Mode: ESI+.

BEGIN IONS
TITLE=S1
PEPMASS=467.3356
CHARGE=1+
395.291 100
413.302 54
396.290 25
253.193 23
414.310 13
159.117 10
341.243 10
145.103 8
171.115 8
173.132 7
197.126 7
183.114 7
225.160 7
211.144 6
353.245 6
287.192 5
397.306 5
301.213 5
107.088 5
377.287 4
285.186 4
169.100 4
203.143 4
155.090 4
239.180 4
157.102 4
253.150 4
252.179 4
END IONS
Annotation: C27H47O6+; most likely C27H46O6 as [M+H]+. No structure assigned. Confidence 0.79. tR 325 s.
Fragment ions: 413.302 C27H41O3+ loss of 3 H2O; 395.291 C27H39O2+ loss of H8O4; 353.245 C24H33O2+; 253.193 C19H25+; 203.143 C14H19O+; 173.132 C13H17+; 169.100 C13H13+; 159.117 C12H15+

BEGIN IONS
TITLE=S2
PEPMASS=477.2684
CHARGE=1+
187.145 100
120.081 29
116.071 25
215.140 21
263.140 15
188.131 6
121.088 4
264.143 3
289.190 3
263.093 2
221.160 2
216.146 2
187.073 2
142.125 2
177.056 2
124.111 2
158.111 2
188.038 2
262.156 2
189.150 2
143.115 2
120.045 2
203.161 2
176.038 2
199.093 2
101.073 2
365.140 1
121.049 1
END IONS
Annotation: C24H37N4O6+; most likely C24H36N4O6 as [M+H]+. No structure assigned. Class: Polypeptides. Confidence 0.94. tR 197 s.
Fragment ions: 263.140 C14H19N2O3+; 215.140 C10H19N2O3+; 187.145 C9H19N2O2+; 120.081 C8H10N+; 116.071 C5H10NO2+
Possible structures for C24H36N4O6 [M+H]+ (probability): CCC(C)C(NC(=O)C(N)C(C)O)C(=O)NC(Cc1ccccc1)C(=O)N1CCCC1C(=O)O (in silico): 0.13; CC(C)CC(NC(=O)C(N)C(C)O)C(=O)NC(Cc1ccccc1)C(=O)N1CCCC1C(=O)O (in silico): 0.08; something else: 0.79

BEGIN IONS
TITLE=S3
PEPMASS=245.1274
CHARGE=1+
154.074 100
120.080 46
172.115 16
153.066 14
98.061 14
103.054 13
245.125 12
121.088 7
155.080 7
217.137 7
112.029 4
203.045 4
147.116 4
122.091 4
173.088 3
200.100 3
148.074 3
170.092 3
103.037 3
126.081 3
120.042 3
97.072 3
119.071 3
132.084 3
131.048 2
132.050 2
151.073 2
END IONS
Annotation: Ion formula C14H17N2O2+; adduct and structure open. Confidence 1.00. tR 186 s.
Fragment ions: 155.080 C7H11N2O2+ loss of C7H6; 153.066 C7H9N2O2+ loss of C7H8; 120.080 C8H10N+; 103.054 C8H7+; 98.061 C5H8NO+

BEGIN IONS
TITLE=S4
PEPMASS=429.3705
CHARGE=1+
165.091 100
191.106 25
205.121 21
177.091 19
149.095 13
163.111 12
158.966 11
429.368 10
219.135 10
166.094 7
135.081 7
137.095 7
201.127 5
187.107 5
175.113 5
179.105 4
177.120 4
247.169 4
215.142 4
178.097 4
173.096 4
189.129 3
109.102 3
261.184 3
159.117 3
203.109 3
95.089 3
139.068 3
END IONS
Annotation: Ion formula C29H49O2+; adduct and structure open. Confidence 0.99. tR 532 s.
Fragment ions: 429.368 precursor; 205.121 C13H17O2+; 201.127 C14H17O+; 191.106 C12H15O2+; 177.091 C11H13O2+; 175.113 C12H15O+; 165.091 C10H13O2+; 163.111 C11H15O+; 149.095 C10H13O+; 137.095 C9H13O+; 135.081 C9H11O+
Possible structures (probability): Cc1c(C)c2c(c(C)c1O)C=CC(C)(CCCC(C)CCCC(C)CCCC(C)C)O2 as [M+H]+: 0.12; Tocopherylquinone, CC1=C(C)C(=O)C(CCC(C)(O)CCCC(C)CCCC(C)CCCC(C)C)=C(C)C1=O as [M+H-H2O]+: 0.09; Cc1c(C)c2c(c(C)c1O)CCC(C)(CCCC(C)CCCC(C)CCCC(C)(C)O)O2 as [M+H-H2O]+: 0.04; 13-hydroxy-alpha-tocopherol, Cc1c(C)c2c(c(C)c1O)CCC(C)(CCCC(C)CCCC(C)CCCC(C)CO)O2 as [M+H-H2O]+: 0.03; something else: 0.72

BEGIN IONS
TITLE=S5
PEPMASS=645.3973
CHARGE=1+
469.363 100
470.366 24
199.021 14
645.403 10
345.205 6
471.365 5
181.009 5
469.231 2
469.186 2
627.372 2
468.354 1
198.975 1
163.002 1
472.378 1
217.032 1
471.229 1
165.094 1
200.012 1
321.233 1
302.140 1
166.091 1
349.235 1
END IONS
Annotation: C35H58NaO9+; most likely C35H58O9 as [M+Na]+. No structure assigned. Confidence 0.96. tR 404 s.
Fragment ions: 645.403 precursor; 469.363 C29H50NaO3+; 199.021 C6H8NaO6+

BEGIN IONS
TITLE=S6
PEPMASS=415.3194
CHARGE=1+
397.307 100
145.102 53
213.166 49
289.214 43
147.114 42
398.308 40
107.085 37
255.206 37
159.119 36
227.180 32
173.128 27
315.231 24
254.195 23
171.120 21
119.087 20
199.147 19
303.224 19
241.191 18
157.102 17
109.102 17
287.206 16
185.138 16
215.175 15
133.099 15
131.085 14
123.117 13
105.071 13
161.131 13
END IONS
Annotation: Ion formula C27H43O3+; adduct and structure open. Confidence 1.00. tR 347 s.
Fragment ions: 397.307 C27H41O2+ loss of H2O; 315.231 C21H31O2+; 289.214 C19H29O2+; 227.180 C17H23+; 213.166 C16H21+; 199.147 C15H19+; 157.102 C12H13+; 145.102 C11H13+; 131.085 C10H11+; 123.117 C9H15+; 119.087 C9H11+; 109.102 C8H13+; 107.085 C8H11+; 105.071 C8H9+

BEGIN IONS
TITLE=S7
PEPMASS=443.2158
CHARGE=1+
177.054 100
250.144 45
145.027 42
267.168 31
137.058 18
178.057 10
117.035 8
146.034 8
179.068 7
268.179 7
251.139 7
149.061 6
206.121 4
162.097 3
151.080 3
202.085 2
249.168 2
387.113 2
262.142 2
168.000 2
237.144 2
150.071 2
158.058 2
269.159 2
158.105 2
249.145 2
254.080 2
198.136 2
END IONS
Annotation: Ion formula C24H31N2O6+; adduct and structure open. Confidence 0.95. tR 218 s.
Fragment ions: 251.139 C13H19N2O3+; 250.144 C14H20NO3+; 179.068 C5H11N2O5+; 177.054 C10H9O3+; 145.027 C9H5O2+; 117.035 C8H5O+

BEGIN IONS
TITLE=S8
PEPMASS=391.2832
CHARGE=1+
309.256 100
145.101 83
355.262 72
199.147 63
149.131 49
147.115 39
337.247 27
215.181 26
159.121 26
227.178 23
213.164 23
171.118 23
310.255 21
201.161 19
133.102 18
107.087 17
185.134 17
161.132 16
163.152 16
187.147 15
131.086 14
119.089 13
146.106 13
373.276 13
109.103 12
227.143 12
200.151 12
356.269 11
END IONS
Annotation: C24H38O4, [M+H]+: 12-Ketolithocholic acid or an isomer (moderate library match). CC(CCC(=O)O)C1CCC2C3CCC4CC(O)CCC4(C)C3CC(=O)C12C. tR 322 s.
Fragment ions: 373.276 C24H37O3+ loss of H2O; 355.262 C24H35O2+ loss of 2 H2O; 309.256 C23H33+ loss of CH6O4; 227.178 C17H23+; 215.181 C16H23+; 213.164 C16H21+; 199.147 C15H19+; 187.147 C14H19+; 185.134 C14H17+; 171.118 C13H15+; 161.132 C12H17+; 149.131 C11H17+; 145.101 C11H13+; 133.102 C10H13+; 131.086 C10H11+

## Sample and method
Source given for the study: animalia
Acquired on: maXis
Preparation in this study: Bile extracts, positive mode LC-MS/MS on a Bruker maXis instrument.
Method: positive mode LC-MS/MS, maXis
Material: bile
Study: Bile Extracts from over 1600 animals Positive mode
